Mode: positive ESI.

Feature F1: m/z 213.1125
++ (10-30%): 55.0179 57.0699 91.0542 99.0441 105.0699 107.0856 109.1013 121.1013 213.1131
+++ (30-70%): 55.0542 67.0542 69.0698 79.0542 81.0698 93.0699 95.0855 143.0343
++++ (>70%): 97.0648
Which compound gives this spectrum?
Composition C11H17O4+; not identified further. Eluted at 6.5 min.
Assigned peaks: 213.1131: precursor | 143.0343: C6H7O4+ (loss of C5H10) | 121.1013: C9H13+ (loss of C2H4O4) | 109.1013: C8H13+ | 107.0856: C8H11+ | 105.0699: C8H9+ | 99.0441: C5H7O2+ | 97.0648: C6H9O+ | 95.0855: C7H11+ | 93.0699: C7H9+ | 91.0542: C7H7+ | 81.0698: C6H9+ | 79.0542: C6H7+ | 69.0698: C5H9+ | 67.0542: C5H7+ | 57.0699: C4H9+ | 55.0542: C4H7+ | 55.0179: C3H3O+

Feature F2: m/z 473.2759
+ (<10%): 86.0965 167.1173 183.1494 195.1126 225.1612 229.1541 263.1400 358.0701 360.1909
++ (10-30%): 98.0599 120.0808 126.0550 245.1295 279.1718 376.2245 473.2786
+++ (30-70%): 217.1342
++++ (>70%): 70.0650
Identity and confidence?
Likely formula C25H36N4O5 ([M+H]+, ion C25H37N4O5+). Eluted at 5.3 min.
Assigned peaks: 473.2786: precursor | 360.1909: C19H26N3O4+ | 279.1718: C18H21N3+• | 263.1400: C14H19N2O3+ | 229.1541: C11H21N2O3+ | 217.1342: C13H17N2O+ | 195.1126: C10H15N2O2+ | 183.1494: C10H19N2O+ | 167.1173: C9H15N2O+ | 126.0550: C6H8NO2+ | 120.0808: C8H10N+ | 98.0599: C5H8NO+ | 86.0965: C5H12N+ | 70.0650: C4H8N+
Chance of each structure for C25H36N4O5 [M+H]+: 16% CC(C)CC(NC(=O)C(Cc1ccccc1)NC(=O)C1CCCN1C(=O)C1CCCN1)C(=O)O (in silico) | 7% CCC(C)C(NC(=O)C(Cc1ccccc1)NC(=O)C1CCCN1C(=O)C1CCCN1)C(=O)O (in silico) | 77% not listed

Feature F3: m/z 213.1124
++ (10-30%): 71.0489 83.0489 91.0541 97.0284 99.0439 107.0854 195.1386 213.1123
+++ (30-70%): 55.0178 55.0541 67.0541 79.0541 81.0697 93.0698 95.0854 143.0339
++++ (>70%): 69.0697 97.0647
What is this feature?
Composition C11H17O4+; not identified further. Eluted at 6.0 min.
Assigned peaks: 213.1123: precursor | 143.0339: C6H7O4+ (loss of C5H10) | 107.0854: C8H11+ | 99.0439: C5H7O2+ | 97.0647: C6H9O+ | 97.0284: C5H5O2+ | 95.0854: C7H11+ | 93.0698: C7H9+ | 91.0541: C7H7+ | 83.0489: C5H7O+ | 81.0697: C6H9+ | 79.0541: C6H7+ | 71.0489: C4H7O+ | 69.0697: C5H9+ | 67.0541: C5H7+ | 55.0541: C4H7+ | 55.0178: C3H3O+

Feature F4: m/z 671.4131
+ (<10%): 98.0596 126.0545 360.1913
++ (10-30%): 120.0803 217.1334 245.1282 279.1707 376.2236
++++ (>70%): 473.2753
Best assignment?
Likely formula C35H54N6O7 ([M+H]+, ion C35H55N6O7+). Eluted at 6.1 min.
Assigned peaks: 473.2753: C25H37N4O5+ | 376.2236: C20H30N3O4+ | 360.1913: C19H26N3O4+ | 279.1707: C15H23N2O3+ | 245.1282: C14H17N2O2+ | 217.1334: C13H17N2O+ | 126.0545: C6H8NO2+ | 120.0803: C8H10N+ | 98.0596: C5H8NO+
Chance of each structure for C35H54N6O7 [M+H]+: 47% CC(C)CC(NC(=O)C(Cc1ccccc1)NC(=O)C1CCCN1C(=O)C1CCCN1C(=O)C(NC(=O)C(N)C(C)C)C(C)C)C(=O)O | 3% CCC(C)C(NC(=O)C(Cc1ccccc1)NC(=O)C1CCCN1C(=O)C1CCCN1C(=O)C(NC(=O)C(N)C(C)C)C(C)C)C(=O)O (in silico) | 50% not listed

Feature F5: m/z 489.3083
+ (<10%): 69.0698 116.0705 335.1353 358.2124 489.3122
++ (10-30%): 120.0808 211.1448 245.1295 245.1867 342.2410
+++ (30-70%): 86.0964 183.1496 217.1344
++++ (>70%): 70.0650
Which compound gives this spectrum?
Likely formula C26H40N4O5 ([M+H]+, ion C26H41N4O5+). Eluted at 5.5 min.
Assigned peaks: 489.3122: precursor | 358.2124: C20H28N3O3+ | 245.1867: C12H25N2O3+ | 217.1344: C13H17N2O+ | 211.1448: C11H19N2O2+ | 183.1496: C10H19N2O+ | 120.0808: C8H10N+ | 116.0705: C5H10NO2+ | 86.0964: C5H12N+ | 70.0650: C4H8N+
Chance of each structure for C26H40N4O5 [M+H]+: 8% CCC(C)C(NC(=O)C(NC(=O)C1CCCN1C(=O)C(N)Cc1ccccc1)C(C)CC)C(=O)O (in silico) | 4% CCC(C)C(NC(=O)C1CCCN1C(=O)C(N)Cc1ccccc1)C(=O)NC(CC(C)C)C(=O)O (in silico) | 3% CCC(C)C(NC(=O)C(CC(C)C)NC(=O)C1CCCN1C(=O)C(N)Cc1ccccc1)C(=O)O (in silico) | 85% not listed

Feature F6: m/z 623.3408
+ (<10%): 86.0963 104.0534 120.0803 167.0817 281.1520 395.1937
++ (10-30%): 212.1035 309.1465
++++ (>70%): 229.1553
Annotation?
Likely formula C29H46N6O9 ([M+H]+, ion C29H47N6O9+). Eluted at 5.9 min.
Assigned peaks: 309.1465: C16H17N6O+ | 229.1553: C11H21N2O3+ | 212.1035: C9H14N3O3+ | 167.0817: C8H11N2O2+ | 120.0803: C8H10N+ | 86.0963: C5H12N+

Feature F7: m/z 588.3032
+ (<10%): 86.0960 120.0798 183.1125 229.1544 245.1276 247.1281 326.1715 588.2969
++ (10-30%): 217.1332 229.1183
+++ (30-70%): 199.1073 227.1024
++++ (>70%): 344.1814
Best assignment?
Likely formula C29H41N5O8 ([M+H]+, ion C29H42N5O8+). Eluted at 4.9 min.
Assigned peaks: 588.2969: precursor | 344.1814: C15H26N3O6+ | 326.1715: C15H24N3O5+ | 245.1276: C14H17N2O2+ | 229.1544: C11H21N2O3+ | 229.1183: C10H17N2O4+ | 227.1024: C10H15N2O4+ | 217.1332: C13H17N2O+ | 199.1073: C9H15N2O3+ | 86.0960: C5H12N+
Chance of each structure for C29H41N5O8 [M+H]+: 18% CC(C)C(NC(=O)C(CCC(=O)O)NC(=O)C1CCCN1C(=O)C(Cc1ccccc1)NC(=O)C1CCCN1)C(=O)O (in silico) | 3% CC(C)C(NC(=O)C(CCC(=O)O)NC(=O)C1CCCN1C(=O)C1CCCN1C(=O)C(N)Cc1ccccc1)C(=O)O (in silico) | 79% not listed

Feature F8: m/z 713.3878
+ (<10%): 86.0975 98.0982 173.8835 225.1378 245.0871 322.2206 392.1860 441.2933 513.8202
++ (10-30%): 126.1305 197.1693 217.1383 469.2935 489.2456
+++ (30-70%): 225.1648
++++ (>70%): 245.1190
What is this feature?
No confident match or formula. Eluted at 5.8 min.

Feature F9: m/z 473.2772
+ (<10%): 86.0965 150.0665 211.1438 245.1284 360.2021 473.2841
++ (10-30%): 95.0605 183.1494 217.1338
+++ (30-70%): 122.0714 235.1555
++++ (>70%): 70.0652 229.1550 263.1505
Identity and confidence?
Likely formula C25H36N4O5 ([M+H]+, ion C25H37N4O5+). Eluted at 5.2 min.
Assigned peaks: 263.1505: C13H19N4O2+ | 245.1284: C14H17N2O2+ | 235.1555: C12H19N4O+ | 229.1550: C11H21N2O3+ | 217.1338: C13H17N2O+ | 183.1494: C10H19N2O+ | 150.0665: C7H8N3O+ | 122.0714: C6H8N3+ | 95.0605: C5H7N2+ | 86.0965: C5H12N+ | 70.0652: C4H8N+
Chance of each structure for C25H36N4O5 [M+H]+: 10% CCC(C)C(NC(=O)C1CCCN1C(=O)C(Cc1ccccc1)NC(=O)C1CCCN1)C(=O)O (in silico) | 3% CC(C)CC(NC(=O)C1CCCN1C(=O)C(Cc1ccccc1)NC(=O)C1CCCN1)C(=O)O (in silico) | 87% not listed

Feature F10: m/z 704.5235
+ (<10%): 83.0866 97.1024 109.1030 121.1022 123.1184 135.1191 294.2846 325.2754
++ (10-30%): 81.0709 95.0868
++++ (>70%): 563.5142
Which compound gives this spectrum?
Composition C38H75NO8P+; not identified further. Likely class: Glycerophospholipids. Eluted at 5.7 min.
Assigned peaks: 563.5142: C33H72O4P+

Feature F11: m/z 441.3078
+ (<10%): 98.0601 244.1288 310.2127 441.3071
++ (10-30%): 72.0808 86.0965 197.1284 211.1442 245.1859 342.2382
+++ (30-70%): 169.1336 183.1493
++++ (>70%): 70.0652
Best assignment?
Likely formula C22H40N4O5 ([M+H]+, ion C22H41N4O5+). Eluted at 4.8 min.
Assigned peaks: 441.3071: precursor | 342.2382: C17H32N3O4+ (loss of C5H9NO) | 310.2127: C16H28N3O3+ | 245.1859: C12H25N2O3+ | 211.1442: C11H19N2O2+ | 197.1284: C10H17N2O2+ | 183.1493: C10H19N2O+ | 169.1336: C9H17N2O+ | 98.0601: C5H8NO+ | 86.0965: C5H12N+ | 72.0808: C4H10N+ | 70.0652: C4H8N+

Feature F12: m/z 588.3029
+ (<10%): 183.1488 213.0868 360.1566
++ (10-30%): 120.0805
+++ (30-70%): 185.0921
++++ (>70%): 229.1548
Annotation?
No annotation. Eluted at 5.2 min.

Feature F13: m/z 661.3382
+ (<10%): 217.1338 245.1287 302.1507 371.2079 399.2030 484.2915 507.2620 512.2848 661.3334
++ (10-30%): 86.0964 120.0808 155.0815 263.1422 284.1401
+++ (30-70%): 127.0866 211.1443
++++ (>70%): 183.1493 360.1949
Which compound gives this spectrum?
Likely formula C32H48N6O7S ([M+H]+, ion C32H49N6O7S+). Eluted at 5.4 min.
Assigned peaks: 661.3334: precursor | 484.2915: C26H38N5O4+ | 302.1507: C16H20N3O3+ | 245.1287: C14H17N2O2+ | 217.1338: C13H17N2O+ | 211.1443: C11H19N2O2+ | 183.1493: C10H19N2O+ | 155.0815: C7H11N2O2+ | 127.0866: C6H11N2O+ | 120.0808: C8H10N+ | 86.0964: C5H12N+
Chance of each structure for C32H48N6O7S [M+H]+: 16% CSCCC(NC(=O)C(CC(C)C)NC(=O)C1CCCN1C(=O)C(Cc1ccccc1)NC(=O)C1CCCN1C(=O)CN)C(=O)O (in silico) | 5% CCC(C)C(NC(=O)C1CCCN1C(=O)C(Cc1ccccc1)NC(=O)C1CCCN1C(=O)CN)C(=O)NC(CCSC)C(=O)O (in silico) | 79% not listed

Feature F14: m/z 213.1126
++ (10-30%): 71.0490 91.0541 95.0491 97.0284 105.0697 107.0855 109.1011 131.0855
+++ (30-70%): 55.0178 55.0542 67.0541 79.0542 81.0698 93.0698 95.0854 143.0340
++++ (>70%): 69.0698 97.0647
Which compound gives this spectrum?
Composition C11H17O4+; not identified further. Eluted at 6.4 min.
Assigned peaks: 143.0340: C6H7O4+ (loss of C5H10) | 131.0855: C10H11+ (loss of CH6O4) | 109.1011: C8H13+ | 107.0855: C8H11+ | 105.0697: C8H9+ | 97.0647: C6H9O+ | 97.0284: C5H5O2+ | 95.0854: C7H11+ | 95.0491: C6H7O+ | 93.0698: C7H9+ | 91.0541: C7H7+ | 81.0698: C6H9+ | 79.0542: C6H7+ | 71.0490: C4H7O+ | 69.0698: C5H9+ | 67.0541: C5H7+ | 55.0542: C4H7+ | 55.0178: C3H3O+

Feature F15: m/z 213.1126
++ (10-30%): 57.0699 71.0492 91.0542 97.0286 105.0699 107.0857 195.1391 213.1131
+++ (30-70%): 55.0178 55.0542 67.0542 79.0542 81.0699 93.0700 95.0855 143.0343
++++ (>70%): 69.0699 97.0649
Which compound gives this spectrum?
Composition C11H17O4+; not identified further. Eluted at 6.3 min.
Assigned peaks: 213.1131: precursor | 143.0343: C6H7O4+ (loss of C5H10) | 107.0857: C8H11+ | 105.0699: C8H9+ | 97.0649: C6H9O+ | 97.0286: C5H5O2+ | 95.0855: C7H11+ | 93.0700: C7H9+ | 91.0542: C7H7+ | 81.0699: C6H9+ | 79.0542: C6H7+ | 71.0492: C4H7O+ | 69.0699: C5H9+ | 67.0542: C5H7+ | 57.0699: C4H9+ | 55.0542: C4H7+ | 55.0178: C3H3O+

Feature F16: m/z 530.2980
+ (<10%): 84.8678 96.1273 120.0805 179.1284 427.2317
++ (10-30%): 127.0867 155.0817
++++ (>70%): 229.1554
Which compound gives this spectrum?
Likely formula C27H39N5O6 ([M+H]+, ion C27H40N5O6+). Eluted at 6.3 min.
Assigned peaks: 229.1554: C11H21N2O3+ | 155.0817: C7H11N2O2+ | 127.0867: C6H11N2O+ | 120.0805: C8H10N+
Chance of each structure for C27H39N5O6 [M+H]+: 49% CCC(C)C(NC(=O)C1CCCN1C(=O)C(Cc1ccccc1)NC(=O)C1CCCN1C(=O)CN)C(=O)O | 21% CC(C)CC(NC(=O)C1CCCN1C(=O)C(Cc1ccccc1)NC(=O)C1CCCN1C(=O)CN)C(=O)O | 30% not listed

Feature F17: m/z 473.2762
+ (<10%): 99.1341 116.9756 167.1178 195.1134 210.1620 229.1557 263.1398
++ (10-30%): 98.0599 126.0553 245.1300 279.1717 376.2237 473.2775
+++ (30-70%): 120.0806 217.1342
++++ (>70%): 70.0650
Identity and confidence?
Likely formula C25H36N4O5 ([M+H]+, ion C25H37N4O5+). Eluted at 6.1 min.
Assigned peaks: 473.2775: precursor | 376.2237: C20H30N3O4+ (loss of C5H7NO) | 279.1717: C18H21N3+• | 263.1398: C14H19N2O3+ | 217.1342: C13H17N2O+ | 195.1134: C10H15N2O2+ | 167.1178: C9H15N2O+ | 126.0553: C6H8NO2+ | 120.0806: C8H10N+ | 98.0599: C5H8NO+ | 70.0650: C4H8N+
Chance of each structure for C25H36N4O5 [M+H]+: 16% CC(C)CC(NC(=O)C(Cc1ccccc1)NC(=O)C1CCCN1C(=O)C1CCCN1)C(=O)O (in silico) | 7% CCC(C)C(NC(=O)C(Cc1ccccc1)NC(=O)C1CCCN1C(=O)C1CCCN1)C(=O)O (in silico) | 77% not listed

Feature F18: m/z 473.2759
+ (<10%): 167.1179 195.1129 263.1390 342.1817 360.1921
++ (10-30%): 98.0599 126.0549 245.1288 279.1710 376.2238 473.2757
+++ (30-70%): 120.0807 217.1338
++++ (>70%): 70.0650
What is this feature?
Likely formula C25H36N4O5 ([M+H]+, ion C25H37N4O5+). Eluted at 5.6 min.
Assigned peaks: 473.2757: precursor | 376.2238: C20H30N3O4+ (loss of C5H7NO) | 360.1921: C19H26N3O4+ | 342.1817: C19H24N3O3+ | 279.1710: C15H23N2O3+ | 263.1390: C14H19N2O3+ | 245.1288: C14H17N2O2+ | 217.1338: C13H17N2O+ | 195.1129: C10H15N2O2+ | 167.1179: C9H15N2O+ | 126.0549: C6H8NO2+ | 120.0807: C8H10N+ | 98.0599: C5H8NO+ | 70.0650: C4H8N+
Chance of each structure for C25H36N4O5 [M+H]+: 16% CC(C)CC(NC(=O)C(Cc1ccccc1)NC(=O)C1CCCN1C(=O)C1CCCN1)C(=O)O (in silico) | 7% CCC(C)C(NC(=O)C(Cc1ccccc1)NC(=O)C1CCCN1C(=O)C1CCCN1)C(=O)O (in silico) | 77% not listed

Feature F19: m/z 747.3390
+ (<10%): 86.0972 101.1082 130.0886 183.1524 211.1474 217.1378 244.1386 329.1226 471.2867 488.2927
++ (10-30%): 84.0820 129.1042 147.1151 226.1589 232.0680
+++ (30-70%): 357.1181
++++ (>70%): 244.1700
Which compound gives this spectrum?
No annotation. Eluted at 5.0 min.

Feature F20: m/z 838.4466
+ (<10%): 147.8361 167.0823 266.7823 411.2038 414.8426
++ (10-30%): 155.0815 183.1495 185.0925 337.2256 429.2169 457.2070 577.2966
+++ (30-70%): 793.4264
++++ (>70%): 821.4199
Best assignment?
Likely formula C41H56N8O10 ([M+NH4]+, ion C41H60N9O10+). Eluted at 6.5 min.
Assigned peaks: 821.4199: C41H57N8O10+ (loss of NH3) | 793.4264: C40H57N8O9+ (loss of CH3NO) | 429.2169: C27H29N2O3+ | 185.0925: C8H13N2O3+ | 183.1495: C10H19N2O+ | 167.0823: C8H11N2O2+ | 155.0815: C7H11N2O2+

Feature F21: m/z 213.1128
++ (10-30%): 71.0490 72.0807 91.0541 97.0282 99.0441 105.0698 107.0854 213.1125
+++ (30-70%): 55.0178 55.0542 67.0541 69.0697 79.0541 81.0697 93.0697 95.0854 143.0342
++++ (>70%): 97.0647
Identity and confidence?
Composition C11H17O4+; not identified further. Eluted at 5.9 min.
Assigned peaks: 213.1125: precursor | 143.0342: C6H7O4+ (loss of C5H10) | 107.0854: C8H11+ | 105.0698: C8H9+ | 99.0441: C5H7O2+ | 97.0647: C6H9O+ | 97.0282: C5H5O2+ | 95.0854: C7H11+ | 93.0697: C7H9+ | 91.0541: C7H7+ | 81.0697: C6H9+ | 79.0541: C6H7+ | 71.0490: C4H7O+ | 69.0697: C5H9+ | 67.0541: C5H7+ | 55.0542: C4H7+ | 55.0178: C3H3O+

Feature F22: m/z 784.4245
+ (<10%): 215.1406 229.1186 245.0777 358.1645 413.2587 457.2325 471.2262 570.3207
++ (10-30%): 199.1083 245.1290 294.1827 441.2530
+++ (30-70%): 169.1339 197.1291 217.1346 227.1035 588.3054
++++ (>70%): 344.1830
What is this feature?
Likely formula C39H57N7O10 ([M+H]+, ion C39H58N7O10+). Eluted at 5.3 min.
Assigned peaks: 588.3054: C34H42N3O6+ | 441.2530: C29H33N2O2+ | 344.1830: C16H22N7O2+ | 245.1290: C14H17N2O2+ | 199.1083: C9H15N2O3+ | 197.1291: C10H17N2O2+ | 169.1339: C9H17N2O+
Chance of each structure for C39H57N7O10 [M+H]+: 7% CC(C)C(NC(=O)C(CCC(=O)O)NC(=O)C1CCCN1C(=O)C(Cc1ccccc1)NC(=O)C1CCCN1C(=O)C(NC(=O)C1CCCN1)C(C)C)C(=O)O (in silico) | 4% CC(C)C(N)C(=O)N1CCCC1C(=O)N1CCCC1C(=O)NC(Cc1ccccc1)C(=O)N1CCCC1C(=O)NC(CCC(=O)O)C(=O)NC(C(=O)O)C(C)C (in silico) | 89% not listed

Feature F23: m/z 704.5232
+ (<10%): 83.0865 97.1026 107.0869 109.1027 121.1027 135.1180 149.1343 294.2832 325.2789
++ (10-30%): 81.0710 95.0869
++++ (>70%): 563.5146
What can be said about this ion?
Composition C38H75NO8P+; not identified further. Eluted at 5.8 min.
Assigned peaks: 563.5146: C33H72O4P+

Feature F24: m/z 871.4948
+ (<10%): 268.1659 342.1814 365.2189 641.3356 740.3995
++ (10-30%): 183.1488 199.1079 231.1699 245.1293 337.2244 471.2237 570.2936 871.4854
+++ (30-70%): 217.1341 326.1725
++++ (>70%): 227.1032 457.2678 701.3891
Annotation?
Likely formula C43H66N8O11 ([M+H]+, ion C43H67N8O11+). Eluted at 5.6 min.
Assigned peaks: 871.4854: precursor | 342.1814: C19H24N3O3+ | 326.1725: C16H20N7O+ | 268.1659: C13H22N3O3+ | 245.1293: C14H17N2O2+ | 231.1699: C11H23N2O3+ | 217.1341: C13H17N2O+ | 199.1079: C9H15N2O3+ | 183.1488: C10H19N2O+

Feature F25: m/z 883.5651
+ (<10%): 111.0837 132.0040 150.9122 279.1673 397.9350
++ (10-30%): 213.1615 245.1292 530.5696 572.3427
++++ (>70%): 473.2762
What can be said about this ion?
No annotation. Eluted at 6.6 min.

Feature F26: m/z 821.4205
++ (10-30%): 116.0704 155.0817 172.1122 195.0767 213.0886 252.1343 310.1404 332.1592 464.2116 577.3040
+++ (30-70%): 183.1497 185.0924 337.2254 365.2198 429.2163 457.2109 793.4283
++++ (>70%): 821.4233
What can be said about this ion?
Likely formula C41H56N8O10 ([M+H]+, ion C41H57N8O10+). Eluted at 6.5 min.
Assigned peaks: 821.4233: precursor | 429.2163: C27H29N2O3+ | 365.2198: C19H25N8+ | 252.1343: C12H18N3O3+ | 213.0886: C10H9N6+ | 195.0767: C9H11N2O3+ | 185.0924: C8H13N2O3+ | 183.1497: C10H19N2O+ | 172.1122: C12H14N+ | 155.0817: C7H11N2O2+ | 116.0704: C5H10NO2+

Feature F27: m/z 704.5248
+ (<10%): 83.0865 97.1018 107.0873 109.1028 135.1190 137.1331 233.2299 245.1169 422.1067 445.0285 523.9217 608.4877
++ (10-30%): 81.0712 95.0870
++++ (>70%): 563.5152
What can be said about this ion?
Composition C38H75NO8P+; not identified further. Likely class: Glycerophospholipids. Eluted at 6.5 min.
Assigned peaks: 563.5152: C33H72O4P+ | 245.1169: C15H17O3+

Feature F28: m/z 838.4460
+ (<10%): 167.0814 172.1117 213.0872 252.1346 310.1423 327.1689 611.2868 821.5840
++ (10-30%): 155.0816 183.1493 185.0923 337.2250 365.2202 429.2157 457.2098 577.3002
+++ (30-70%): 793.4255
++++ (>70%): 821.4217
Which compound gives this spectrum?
Likely formula C41H56N8O10 ([M+NH4]+, ion C41H60N9O10+). Eluted at 6.6 min.
Assigned peaks: 821.4217: C41H57N8O10+ (loss of NH3) | 793.4255: C40H57N8O9+ (loss of CH3NO) | 365.2202: C19H25N8+ | 252.1346: C12H18N3O3+ | 185.0923: C8H13N2O3+ | 183.1493: C10H19N2O+ | 172.1117: C12H14N+ | 167.0814: C8H11N2O2+ | 155.0816: C7H11N2O2+

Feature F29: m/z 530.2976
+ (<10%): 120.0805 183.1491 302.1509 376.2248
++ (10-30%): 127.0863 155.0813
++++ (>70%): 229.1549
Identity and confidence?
Likely formula C27H39N5O6 ([M+H]+, ion C27H40N5O6+). Eluted at 5.2 min.
Assigned peaks: 229.1549: C11H21N2O3+ | 155.0813: C7H11N2O2+ | 127.0863: C6H11N2O+ | 120.0805: C8H10N+
Chance of each structure for C27H39N5O6 [M+H]+: 49% CCC(C)C(NC(=O)C1CCCN1C(=O)C(Cc1ccccc1)NC(=O)C1CCCN1C(=O)CN)C(=O)O | 21% CC(C)CC(NC(=O)C1CCCN1C(=O)C(Cc1ccccc1)NC(=O)C1CCCN1C(=O)CN)C(=O)O | 30% not listed

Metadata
Organism: Escherichia coli
MS platform: Orbitrap ID-X
Preparation in this study: Culture extracts made by butanol extraction, XAD resin adsorption or methanol pellet extraction; non-targeted LC-MS/MS on an Orbitrap ID-X.
Sample: extract: methanol pellet extraction; medium: LB; method: Orbitrap ID-X LC-MS/MS
Study: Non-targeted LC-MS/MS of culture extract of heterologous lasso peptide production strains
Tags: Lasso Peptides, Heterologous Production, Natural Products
